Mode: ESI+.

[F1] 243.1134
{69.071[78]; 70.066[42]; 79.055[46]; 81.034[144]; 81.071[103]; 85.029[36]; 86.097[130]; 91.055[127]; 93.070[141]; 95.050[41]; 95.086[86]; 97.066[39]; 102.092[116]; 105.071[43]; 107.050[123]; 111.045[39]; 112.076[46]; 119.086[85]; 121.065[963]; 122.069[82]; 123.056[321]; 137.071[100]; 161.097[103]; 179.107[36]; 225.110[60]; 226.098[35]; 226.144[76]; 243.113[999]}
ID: Composition C14H15N2O2+; not identified further. Possibly formed in the source. RT 521 s.
Peak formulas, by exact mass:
- 243.113 C14H15N2O2+ (precursor)
- 161.097 C11H13O+ (loss of C3H2N2O)
- 137.071 C7H9N2O+
- 123.056 C6H7N2O+
- 121.065 C8H9O+
- 119.086 C9H11+
- 112.076 C6H10NO+
- 111.045 C6H7O2+
- 107.050 C7H7O+
- 105.071 C8H9+
- 97.066 C6H9O+
- 95.086 C7H11+
- 95.050 C6H7O+
- 93.070 C7H9+
- 91.055 C7H7+
- 81.071 C6H9+
- 81.034 C5H5O+
- 79.055 C6H7+
- 70.066 C4H8N+
- 69.071 C5H9+

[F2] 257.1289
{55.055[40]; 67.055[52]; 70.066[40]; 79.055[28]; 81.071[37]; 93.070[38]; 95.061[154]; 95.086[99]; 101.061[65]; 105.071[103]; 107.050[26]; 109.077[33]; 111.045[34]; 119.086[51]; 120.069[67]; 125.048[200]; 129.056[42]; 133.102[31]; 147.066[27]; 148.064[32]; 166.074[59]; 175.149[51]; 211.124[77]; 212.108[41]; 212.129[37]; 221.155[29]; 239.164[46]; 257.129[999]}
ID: Composition C15H17N2O2+; not identified further. RT 522 s.
Peak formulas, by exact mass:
- 257.129 C15H17N2O2+ (precursor)
- 212.108 C14H14NO+ (loss of CH3NO)
- 211.124 C14H15N2+ (loss of CH2O2)
- 166.074 C8H10N2O2+•
- 148.064 C8H8N2O+•
- 133.102 C10H13+
- 125.048 C6H7NO2+•
- 120.069 C7H8N2+•
- 119.086 C9H11+
- 111.045 C6H7O2+
- 109.077 C6H9N2+
- 107.050 C7H7O+
- 105.071 C8H9+
- 101.061 C5H9O2+
- 95.086 C7H11+
- 95.061 C5H7N2+
- 93.070 C7H9+
- 81.071 C6H9+
- 79.055 C6H7+
- 70.066 C4H8N+
- 67.055 C5H7+
- 55.055 C4H7+

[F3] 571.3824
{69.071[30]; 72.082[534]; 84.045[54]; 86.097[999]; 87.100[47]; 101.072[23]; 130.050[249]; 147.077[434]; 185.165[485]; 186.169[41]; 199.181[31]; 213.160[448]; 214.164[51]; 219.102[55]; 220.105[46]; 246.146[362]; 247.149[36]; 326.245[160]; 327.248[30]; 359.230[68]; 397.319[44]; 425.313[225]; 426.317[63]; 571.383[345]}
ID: Likely formula C27H50N6O7 ([M+H]+, ion C27H51N6O7+). Likely class: Carboxylic acids and derivatives. RT 522 s.
Peak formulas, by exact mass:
- 571.383 C27H51N6O7+ (precursor)
- 425.313 C22H41N4O4+
- 397.319 C21H41N4O3+
- 359.230 C16H31N4O5+
- 326.245 C17H32N3O3+
- 246.146 C10H20N3O4+
- 220.105 C6H14N5O4+
- 219.102 C13H15O3+
- 213.160 C11H21N2O2+
- 185.165 C10H21N2O+
- 147.077 C5H11N2O3+
- 130.050 C5H8NO3+
- 86.097 C5H12N+
- 84.045 C4H6NO+
- 72.082 C4H10N+

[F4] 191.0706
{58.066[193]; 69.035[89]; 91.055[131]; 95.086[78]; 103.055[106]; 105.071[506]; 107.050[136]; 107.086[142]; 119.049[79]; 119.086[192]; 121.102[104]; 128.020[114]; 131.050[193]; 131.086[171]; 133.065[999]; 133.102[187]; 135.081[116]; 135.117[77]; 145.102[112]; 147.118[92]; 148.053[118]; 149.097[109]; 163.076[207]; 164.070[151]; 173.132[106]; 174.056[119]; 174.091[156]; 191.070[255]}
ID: Composition C11H11O3+; not identified further. RT 523 s.
Peak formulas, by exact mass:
- 191.070 C11H11O3+ (precursor)
- 163.076 C10H11O2+ (loss of CO)
- 148.053 C9H8O2+•
- 135.081 C9H11O+ (loss of C2O2)
- 133.065 C9H9O+ (loss of C2H2O2)
- 131.050 C9H7O+ (loss of C2H4O2)
- 119.086 C9H11+ (loss of C2O3)
- 119.049 C8H7O+ (loss of C3H4O2)
- 107.086 C8H11+ (loss of C3O3)
- 107.050 C7H7O+ (loss of C4H4O2)
- 105.071 C8H9+ (loss of C3H2O3)
- 103.055 C8H7+ (loss of C3H4O3)
- 91.055 C7H7+
- 69.035 C4H5O+

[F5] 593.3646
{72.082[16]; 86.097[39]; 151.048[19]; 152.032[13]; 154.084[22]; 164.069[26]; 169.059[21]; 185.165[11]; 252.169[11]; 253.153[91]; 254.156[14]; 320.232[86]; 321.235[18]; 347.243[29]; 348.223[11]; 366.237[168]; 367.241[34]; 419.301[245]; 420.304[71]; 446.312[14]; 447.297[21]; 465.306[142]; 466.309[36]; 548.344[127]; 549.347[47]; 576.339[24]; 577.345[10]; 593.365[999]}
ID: Likely formula C27H50N6O7 ([M+Na]+, ion C27H50N6NaO7+). Likely class: Carboxylic acids and derivatives. RT 524 s.
Peak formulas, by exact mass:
- 593.365 C27H50N6NaO7+ (precursor)
- 576.339 C27H47N5NaO7+ (loss of NH3)
- 548.344 C26H47N5NaO6+ (loss of CH3NO)
- 447.297 C22H40N4NaO4+
- 348.223 C12H31N5NaO5+
- 185.165 C10H21N2O+
- 169.059 C5H10N2NaO3+
- 164.069 C7H11NNaO2+
- 154.084 C6H13NNaO2+
- 152.032 C5H7NNaO3+
- 151.048 C5H8N2NaO2+
- 86.097 C5H12N+
- 72.082 C4H10N+

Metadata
Sample origin: Cyrtopodium glutiniferum
MS platform: Q Exactive Plus
Preparation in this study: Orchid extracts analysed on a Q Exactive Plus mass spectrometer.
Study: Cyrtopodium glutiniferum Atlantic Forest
